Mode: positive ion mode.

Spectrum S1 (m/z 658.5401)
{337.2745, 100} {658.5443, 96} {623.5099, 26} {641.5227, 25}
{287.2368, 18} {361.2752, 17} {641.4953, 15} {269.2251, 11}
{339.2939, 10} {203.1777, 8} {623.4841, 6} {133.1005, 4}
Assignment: [M+NH4]+ of C41H68O5. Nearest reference: DG 18:2_20:4; the fit is partial. Eluted at 7.2 min.
Peaks:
133.1005 = C10H13+
203.1777 = C15H23+
269.2251 = C20H29+
287.2368 = C20H31O+
337.2745 = C21H37O3+
658.5443 = C41H72NO5+ (precursor)

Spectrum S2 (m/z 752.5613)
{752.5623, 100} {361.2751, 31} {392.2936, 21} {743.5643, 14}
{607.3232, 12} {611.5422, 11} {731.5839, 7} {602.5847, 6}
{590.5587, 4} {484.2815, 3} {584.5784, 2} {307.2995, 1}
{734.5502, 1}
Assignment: Lipid PE O-38:5 (C43H78NO7P, [M+H]+); chains and positions are not fixed. Eluted at 7.3 min.
Peaks:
307.2995 = C21H39O+
484.2815 = C25H43NO6P+
584.5784 = C40H74NO+ (loss of C3H5O6P)
602.5847 = C40H76NO2+ (loss of C3H3O5P)
611.5422 = C41H71O3+ (loss of C2H8NO4P)
734.5502 = C43H77NO6P+ (loss of H2O)
752.5623 = C43H79NO7P+ (precursor)

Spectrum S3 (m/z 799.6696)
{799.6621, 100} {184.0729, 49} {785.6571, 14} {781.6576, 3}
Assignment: SM 41:2;O2, C46H91N2O6P, [M+H]+; sphingomyelin by its class-specific fragments. Eluted at 7.3 min.
Peaks:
184.0729 = C5H15NO4P+
781.6576 = C46H90N2O5P+ (loss of H2O)
785.6571 = C45H90N2O6P+ (loss of CH2)
799.6621 = C46H92N2O6P+ (precursor)

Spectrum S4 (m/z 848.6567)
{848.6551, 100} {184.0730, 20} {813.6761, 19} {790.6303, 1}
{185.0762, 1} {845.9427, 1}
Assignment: Lipid: PC O-42:6 (C50H90NO7P, [M+H]+). Eluted at 7.3 min.
Peaks:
184.0730 = C5H15NO4P+
848.6551 = C50H91NO7P+ (precursor)

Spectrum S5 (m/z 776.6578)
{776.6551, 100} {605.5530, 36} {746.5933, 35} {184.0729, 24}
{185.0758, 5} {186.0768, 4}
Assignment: Lipid: PC O-36:0 (C44H90NO7P, [M+H]+). Eluted at 7.4 min.
Peaks:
184.0729 = C5H15NO4P+
776.6551 = C44H91NO7P+ (precursor)

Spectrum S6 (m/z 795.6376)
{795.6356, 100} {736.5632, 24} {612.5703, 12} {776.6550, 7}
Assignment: C44H89N2NaO6P+; most likely C44H89N2O6P as [M+Na]+. No structure assigned. Eluted at 7.4 min.
Peaks:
736.5632 = C41H80NNaO6P+ (loss of C3H9N)
795.6356 = C44H89N2NaO6P+ (precursor)

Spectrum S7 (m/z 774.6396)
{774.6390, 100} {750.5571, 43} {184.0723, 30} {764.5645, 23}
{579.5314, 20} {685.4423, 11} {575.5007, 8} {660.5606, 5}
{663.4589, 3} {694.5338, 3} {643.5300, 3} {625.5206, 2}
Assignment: [M+H]+ of PC O-36:1, C44H88NO7P (rule-based lipid annotation). Eluted at 7.6 min.
Peaks:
184.0723 = C5H15NO4P+
579.5314 = C37H71O4+ (loss of C7H18NO3P)
625.5206 = C34H74O7P+ (loss of C10H15N)
774.6390 = C44H89NO7P+ (precursor)

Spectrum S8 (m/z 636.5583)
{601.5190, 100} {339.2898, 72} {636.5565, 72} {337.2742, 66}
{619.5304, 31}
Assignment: DG 18:1_18:2, C39H70O5, [M+NH4]+; diacylglycerol by its class-specific fragments. Eluted at 7.6 min.
Peaks:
337.2742 = C21H37O3+
339.2898 = C21H39O3+
601.5190 = C39H69O4+ (loss of H2O + NH3)
619.5304 = C39H71O5+ (loss of NH3)
636.5565 = C39H74NO5+ (precursor)

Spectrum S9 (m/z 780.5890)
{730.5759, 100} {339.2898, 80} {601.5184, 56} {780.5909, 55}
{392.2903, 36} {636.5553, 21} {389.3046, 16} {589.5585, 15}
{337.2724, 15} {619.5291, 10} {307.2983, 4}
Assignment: Composition C45H83NO7P+; not identified further. Eluted at 7.6 min.
Peaks:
307.2983 = C21H39O+
337.2724 = C21H37O3+
339.2898 = C21H39O3+
389.3046 = C25H41O3+
392.2903 = C20H43NO4P+
601.5184 = C39H69O4+ (loss of C6H14NO3P)
730.5759 = C41H81NO7P+ (loss of C4H2)
780.5909 = C45H83NO7P+ (precursor)

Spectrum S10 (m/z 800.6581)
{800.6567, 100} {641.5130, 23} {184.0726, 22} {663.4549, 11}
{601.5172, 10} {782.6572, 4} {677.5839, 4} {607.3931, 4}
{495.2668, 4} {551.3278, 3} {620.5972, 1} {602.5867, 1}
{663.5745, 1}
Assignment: Lipid: PC O-38:2 (C46H90NO7P, [M+H]+). Eluted at 7.7 min.
Peaks:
184.0726 = C5H15NO4P+
602.5867 = C40H76NO2+ (loss of C6H15O5P)
620.5972 = C40H78NO3+ (loss of C6H13O4P)
663.5745 = C45H75O3+ (loss of CH16NO4P)
677.5839 = C39H82O6P+ (loss of C7H9NO)
800.6567 = C46H91NO7P+ (precursor)

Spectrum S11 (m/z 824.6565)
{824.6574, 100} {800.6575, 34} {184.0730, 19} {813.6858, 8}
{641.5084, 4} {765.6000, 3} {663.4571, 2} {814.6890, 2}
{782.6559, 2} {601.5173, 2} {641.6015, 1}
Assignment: ether phosphatidylcholine; PC O-40:4; C48H90NO7P; [M+H]+. Eluted at 7.7 min.
Peaks:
184.0730 = C5H15NO4P+
601.5173 = C39H69O4+
824.6574 = C48H91NO7P+ (precursor)

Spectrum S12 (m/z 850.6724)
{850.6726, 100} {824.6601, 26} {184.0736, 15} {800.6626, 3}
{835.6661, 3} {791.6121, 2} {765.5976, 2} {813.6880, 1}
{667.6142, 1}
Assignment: Level 3: PC O-42:5 | C50H92NO7P | [M+H]+. Eluted at 7.7 min.
Peaks:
184.0736 = C5H15NO4P+
765.5976 = C49H82O4P+ (loss of CH11NO3)
850.6726 = C50H93NO7P+ (precursor)

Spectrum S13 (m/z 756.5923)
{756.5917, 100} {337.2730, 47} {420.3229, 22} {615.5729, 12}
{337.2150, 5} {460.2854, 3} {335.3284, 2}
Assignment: C43H83NO7P+; most likely C43H82NO7P as [M+H]+. No structure assigned. Eluted at 7.8 min.
Peaks:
335.3284 = C23H43O+
337.2730 = C21H37O3+
420.3229 = C22H47NO4P+
615.5729 = C41H75O3+ (loss of C2H8NO4P)
756.5917 = C43H83NO7P+ (precursor)

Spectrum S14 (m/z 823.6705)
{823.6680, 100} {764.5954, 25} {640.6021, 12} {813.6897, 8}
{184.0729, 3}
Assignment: C46H93N2NaO6P+; most likely C46H93N2O6P as [M+Na]+. No structure assigned. Eluted at 7.8 min.
Peaks:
764.5954 = C43H84NNaO6P+ (loss of C3H9N)
823.6680 = C46H93N2NaO6P+ (precursor)

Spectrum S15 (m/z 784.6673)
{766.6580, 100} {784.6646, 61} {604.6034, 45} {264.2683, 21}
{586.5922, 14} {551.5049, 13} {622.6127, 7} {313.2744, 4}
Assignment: C46H90NO8+; most likely C46H89NO8 as [M+H]+. No structure assigned. Eluted at 7.9 min.
Peaks:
264.2683 = C18H34N+
313.2744 = C19H37O3+
551.5049 = C35H67O4+
586.5922 = C40H76NO+ (loss of C6H14O7)
604.6034 = C40H78NO2+ (loss of C6H12O6)
622.6127 = C40H80NO3+ (loss of C6H10O5)
766.6580 = C46H88NO7+ (loss of H2O)
784.6646 = C46H90NO8+ (precursor)

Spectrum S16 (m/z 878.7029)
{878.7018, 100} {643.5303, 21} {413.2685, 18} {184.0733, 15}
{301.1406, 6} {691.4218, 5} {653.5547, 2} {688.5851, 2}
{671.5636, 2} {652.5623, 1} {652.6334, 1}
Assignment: Lipid: PC O-44:5 (C52H96NO7P, [M+H]+). Only the total of carbons and double bonds is known. Eluted at 8.0 min.
Peaks:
184.0733 = C5H15NO4P+
652.6334 = C45H82NO+
878.7018 = C52H97NO7P+ (precursor)

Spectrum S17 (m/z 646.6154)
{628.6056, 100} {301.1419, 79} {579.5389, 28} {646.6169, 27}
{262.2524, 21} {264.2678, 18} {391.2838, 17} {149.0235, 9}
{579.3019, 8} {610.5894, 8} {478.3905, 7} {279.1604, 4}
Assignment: Lipid Cer 42:3;O2 (C42H79NO3, [M+H]+); chains and positions are not fixed. Eluted at 8.1 min.
Peaks:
262.2524 = C18H32N+
264.2678 = C18H34N+
610.5894 = C42H76NO+ (loss of 2 H2O)
628.6056 = C42H78NO2+ (loss of H2O)
646.6169 = C42H80NO3+ (precursor)

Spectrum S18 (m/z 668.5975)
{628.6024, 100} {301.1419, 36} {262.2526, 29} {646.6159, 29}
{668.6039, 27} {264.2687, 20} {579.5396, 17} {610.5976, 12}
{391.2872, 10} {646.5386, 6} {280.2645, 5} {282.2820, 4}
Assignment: C42H79NNaO3+; most likely C42H79NO3 as [M+Na]+. No structure assigned. Eluted at 8.1 min.
Peaks:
262.2526 = C18H32N+
264.2687 = C18H34N+
280.2645 = C18H34NO+

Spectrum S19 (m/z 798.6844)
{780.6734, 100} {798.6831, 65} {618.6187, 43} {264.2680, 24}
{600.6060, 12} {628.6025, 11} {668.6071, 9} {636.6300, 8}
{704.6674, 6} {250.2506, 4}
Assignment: Composition C47H92NO8+; not identified further. Eluted at 8.1 min.
Peaks:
250.2506 = C17H32N+
264.2680 = C18H34N+
600.6060 = C41H78NO+ (loss of C6H14O7)
618.6187 = C41H80NO2+ (loss of C6H12O6)
636.6300 = C41H82NO3+ (loss of C6H10O5)
780.6734 = C47H90NO7+ (loss of H2O)
798.6831 = C47H92NO8+ (precursor)

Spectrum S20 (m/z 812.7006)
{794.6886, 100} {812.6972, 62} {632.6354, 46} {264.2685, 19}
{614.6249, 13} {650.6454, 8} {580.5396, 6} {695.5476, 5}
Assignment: C48H94NO8+; most likely C48H93NO8 as [M+H]+. No structure assigned. Eluted at 8.3 min.
Peaks:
264.2685 = C18H34N+
614.6249 = C42H80NO+ (loss of C6H14O7)
632.6354 = C42H82NO2+ (loss of C6H12O6)
650.6454 = C42H84NO3+ (loss of C6H10O5)
794.6886 = C48H92NO7+ (loss of H2O)
812.6972 = C48H94NO8+ (precursor)

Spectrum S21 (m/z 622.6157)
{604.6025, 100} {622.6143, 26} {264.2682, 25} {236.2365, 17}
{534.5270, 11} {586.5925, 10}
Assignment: C40H80NO3+; most likely C40H79NO3 as [M+H]+. No structure assigned. Eluted at 8.4 min.
Peaks:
236.2365 = C16H30N+
264.2682 = C18H34N+
534.5270 = C35H68NO2+ (loss of C5H12O)
586.5925 = C40H76NO+ (loss of 2 H2O)
604.6025 = C40H78NO2+ (loss of H2O)
622.6143 = C40H80NO3+ (precursor)

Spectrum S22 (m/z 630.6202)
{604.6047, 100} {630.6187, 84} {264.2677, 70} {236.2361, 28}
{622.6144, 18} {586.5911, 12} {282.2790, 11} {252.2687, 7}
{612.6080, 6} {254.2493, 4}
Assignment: Composition C42H80NO2+; not identified further. Eluted at 8.5 min.
Peaks:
236.2361 = C16H30N+
252.2687 = C17H34N+
254.2493 = C16H32NO+
264.2677 = C18H34N+
282.2790 = C18H36NO+
586.5911 = C40H76NO+ (loss of C2H4O)
604.6047 = C40H78NO2+ (loss of C2H2)
612.6080 = C42H78NO+ (loss of H2O)

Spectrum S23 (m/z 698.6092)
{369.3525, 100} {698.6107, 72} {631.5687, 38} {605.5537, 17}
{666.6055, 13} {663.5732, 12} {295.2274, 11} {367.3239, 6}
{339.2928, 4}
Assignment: C45H80NO4+; most likely C45H76O4 as [M+NH4]+. No structure assigned. Eluted at 8.5 min.
Peaks:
295.2274 = C18H31O3+
369.3525 = C27H45+
631.5687 = C41H75O4+ (loss of C4H5N)
663.5732 = C45H75O3+ (loss of H2O + NH3)
698.6107 = C45H80NO4+ (precursor)

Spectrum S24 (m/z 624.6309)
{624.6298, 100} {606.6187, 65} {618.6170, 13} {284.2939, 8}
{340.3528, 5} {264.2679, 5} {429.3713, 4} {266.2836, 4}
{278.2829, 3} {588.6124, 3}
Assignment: Level 3: C40H81NO3 | [M+H]+ | Cer 40:0;O2 or isomer. Eluted at 8.6 min.
Peaks:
266.2836 = C18H36N+
284.2939 = C18H38NO+
606.6187 = C40H80NO2+ (loss of H2O)
624.6298 = C40H82NO3+ (precursor)

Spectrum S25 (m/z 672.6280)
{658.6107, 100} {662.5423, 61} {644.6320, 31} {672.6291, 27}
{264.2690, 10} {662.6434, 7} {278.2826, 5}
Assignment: Lipid Cer 42:1;O2 (C42H83NO3, [M+Na]+); chains and positions are not fixed. Another ion of the same compound would help confirm this. Eluted at 8.6 min.
Peaks:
264.2690 = C18H34N+
644.6320 = C41H83NNaO2+ (loss of CO)
658.6107 = C41H81NNaO3+ (loss of CH2)
672.6291 = C42H83NNaO3+ (precursor)

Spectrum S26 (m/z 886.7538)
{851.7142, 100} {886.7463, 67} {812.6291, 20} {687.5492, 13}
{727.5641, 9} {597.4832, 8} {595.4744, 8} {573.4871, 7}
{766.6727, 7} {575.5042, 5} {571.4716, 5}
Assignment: Tentative composition C55H100NO7+. Eluted at 8.8 min.
Peaks:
571.4716 = C37H63O4+
573.4871 = C37H65O4+
575.5042 = C37H67O4+
597.4832 = C39H65O4+
687.5492 = C43H75O6+ (loss of C12H25NO)
766.6727 = C50H88NO4+ (loss of C5H12O3)
851.7142 = C55H95O6+ (loss of H2O + NH3)
886.7463 = C55H100NO7+ (precursor)

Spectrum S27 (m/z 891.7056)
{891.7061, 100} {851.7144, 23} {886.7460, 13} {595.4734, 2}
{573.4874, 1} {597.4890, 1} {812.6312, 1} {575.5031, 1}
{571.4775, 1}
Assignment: Tentative composition C55H96NaO7+. Eluted at 8.8 min.

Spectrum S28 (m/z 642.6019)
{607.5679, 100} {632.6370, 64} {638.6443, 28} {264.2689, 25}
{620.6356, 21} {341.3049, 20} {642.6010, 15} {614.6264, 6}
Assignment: Composition C39H80NO5+; not identified further. Likely class: Glycerolipids. Eluted at 8.8 min.
Peaks:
264.2689 = C18H34N+
341.3049 = C21H41O3+
607.5679 = C39H75O4+ (loss of H2O + NH3)
642.6010 = C39H80NO5+ (precursor)

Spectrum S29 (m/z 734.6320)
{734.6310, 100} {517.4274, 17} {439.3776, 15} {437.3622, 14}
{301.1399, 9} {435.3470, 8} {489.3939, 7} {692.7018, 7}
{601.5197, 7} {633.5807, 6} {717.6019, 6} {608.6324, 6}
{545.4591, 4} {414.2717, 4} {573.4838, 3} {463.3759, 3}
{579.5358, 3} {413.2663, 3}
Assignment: Composition C45H84NO6+; not identified further. Eluted at 8.9 min.
Peaks:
435.3470 = C27H47O4+
437.3622 = C27H49O4+
439.3776 = C27H51O4+
463.3759 = C29H51O4+
489.3939 = C31H53O4+
517.4274 = C33H57O4+
545.4591 = C35H61O4+ (loss of C10H23NO2)
573.4838 = C37H65O4+ (loss of C8H19NO2)
579.5358 = C37H71O4+ (loss of C8H13NO2)
601.5197 = C39H69O4+ (loss of C6H15NO2)
633.5807 = C41H77O4+ (loss of C4H7NO2)
717.6019 = C45H81O6+ (loss of NH3)
734.6310 = C45H84NO6+ (precursor)

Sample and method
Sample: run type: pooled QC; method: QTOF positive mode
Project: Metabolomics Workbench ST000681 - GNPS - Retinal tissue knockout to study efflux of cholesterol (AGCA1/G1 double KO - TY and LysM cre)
